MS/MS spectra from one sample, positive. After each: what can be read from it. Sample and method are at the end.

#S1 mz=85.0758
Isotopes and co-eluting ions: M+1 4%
85.0759=42 (precursor);
44.0494=100 (C2H6N+ (C2H3N lost));
42.0338=27 (C2H4N+ (C2H5N lost))
Result: The ion is C4H9N2+. (p = 0.98). Observed at 2 s. Collision energy 50.

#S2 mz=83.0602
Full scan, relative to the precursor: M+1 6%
83.0603=28 (precursor);
75.0905=2;
65.9063=2;
42.0338=100 (C2H4N+ (C2H3N lost))
Result: The ion is C4H7N2+. (p = 1.00). Observed at 2 s. Collision energy 50.

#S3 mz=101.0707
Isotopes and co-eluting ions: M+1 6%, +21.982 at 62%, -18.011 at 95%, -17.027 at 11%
101.0709=12 (precursor);
95.1123=4;
60.0443=6 (C2H6NO+ (C2H3N lost));
59.0603=100 (C2H7N2+ (C2H2O lost));
48.9296=4;
42.0336=3
Result: Likely formula C4H8N2O ([M+H]+, ion C4H9N2O+). Class: Carboxylic acids and derivatives. (p = 0.98). Observed at 2 s. Collision energy 50.

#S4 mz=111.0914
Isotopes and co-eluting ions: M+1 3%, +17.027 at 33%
111.0916=100 (precursor);
88.0037=2;
70.0650=28 (C4H8N+ (C2H3N lost));
43.0541=2 (C3H7+ (C3H4N2 lost));
42.0337=4 (C2H4N+ (C4H7N lost))
Result: The ion is C6H11N2+. (p = 0.99). Observed at 2 s. Collision energy 50.

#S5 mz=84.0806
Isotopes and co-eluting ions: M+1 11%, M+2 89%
56.0494=16 (C3H6N+ (C2H4 lost));
42.0337=100 (C2H4N+ (C3H6 lost))
Result: The ion is C5H10N+. Possibly formed in the source. (p = 0.92). Observed at 3 s. Collision energy 50.

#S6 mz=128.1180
128.1183=14 (precursor);
125.0459=6;
111.0915=94 (C6H11N2+ (NH3 lost));
100.9361=7;
88.8675=6;
86.0598=7;
85.0762=21 (C4H9N2+ (C2H5N lost));
82.0651=8 (C5H8N+ (CH6N2 lost));
70.0651=100 (C4H8N+ (C2H6N2 lost));
59.0603=10 (C2H7N2+ (C4H7N lost));
55.0540=7 (C4H7+ (C2H7N3 lost));
44.0495=25 (C2H6N+ (C4H8N2 lost));
42.0338=18 (C2H4N+ (C4H10N2 lost))
Result: Likely formula C6H13N3 ([M+H]+, ion C6H14N3+). (p = 0.96). Observed at 4 s. Collision energy 50.

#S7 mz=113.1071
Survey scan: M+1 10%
113.1071=100 (precursor);
96.0811=9 (C6H10N+ (NH3 lost));
83.0607=14 (C4H7N2+ (C2H6 lost));
42.0338=15 (C2H4N+ (C4H9N lost))
Result: The ion is C6H13N2+. (p = 0.99). Observed at 4 s. Collision energy 50.

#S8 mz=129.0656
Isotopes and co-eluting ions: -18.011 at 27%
126.8291=56;
60.0445=80 (C2H6NO+ (C3H3NO lost));
59.0604=100 (C2H7N2+ (C3H2O2 lost));
52.0379=45;
42.0339=95 (C2H4N+ (C3H5NO2 lost))
Result: The ion is C5H9N2O2+. (p = 0.98). Observed at 4 s. Collision energy 50.

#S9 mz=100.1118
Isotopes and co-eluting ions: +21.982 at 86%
100.1119=100 (precursor);
83.0857=47 (C6H11+ (NH3 lost));
72.8750=17;
55.0543=24 (C4H7+ (C2H7N lost))
Result: The ion is C6H14N+. (p = 1.00). Observed at 10 s. Collision energy 50.

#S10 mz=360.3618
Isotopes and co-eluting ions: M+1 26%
360.3615=56 (precursor);
232.9920=32;
134.9191=33;
91.0542=100 (C7H7+)
Result: The ion is C25H46N+. Class: Benzene and substituted derivatives. (p = 1.00). Observed at 13 s. Collision energy 50.

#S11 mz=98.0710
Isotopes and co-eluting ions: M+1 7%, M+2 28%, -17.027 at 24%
98.0712=100 (precursor);
81.0447=42 (C4H5N2+ (NH3 lost));
57.0448=33 (C2H5N2+ (C2H3N lost));
54.0339=13 (C3H4N+ (CH4N2 lost));
42.0337=12 (C2H4N+ (C2H4N2 lost))
Result: The ion is C4H8N3+. (p = 1.00). Observed at 20 s. Collision energy 50.

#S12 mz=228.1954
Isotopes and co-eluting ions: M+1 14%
114.9671=70;
107.8789=64;
95.0856=100 (C7H11+ (C6H15NO2 lost));
81.0697=90 (C6H9+ (C7H17NO2 lost));
67.0543=83 (C5H7+ (C8H19NO2 lost));
66.0123=60
Result: The ion is C13H26NO2+. (p = 1.00). Observed at 23 s. Collision energy 50.

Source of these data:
Acquired on: Thermo Orbitrap Exploris 240
Run type: pooled QC
Run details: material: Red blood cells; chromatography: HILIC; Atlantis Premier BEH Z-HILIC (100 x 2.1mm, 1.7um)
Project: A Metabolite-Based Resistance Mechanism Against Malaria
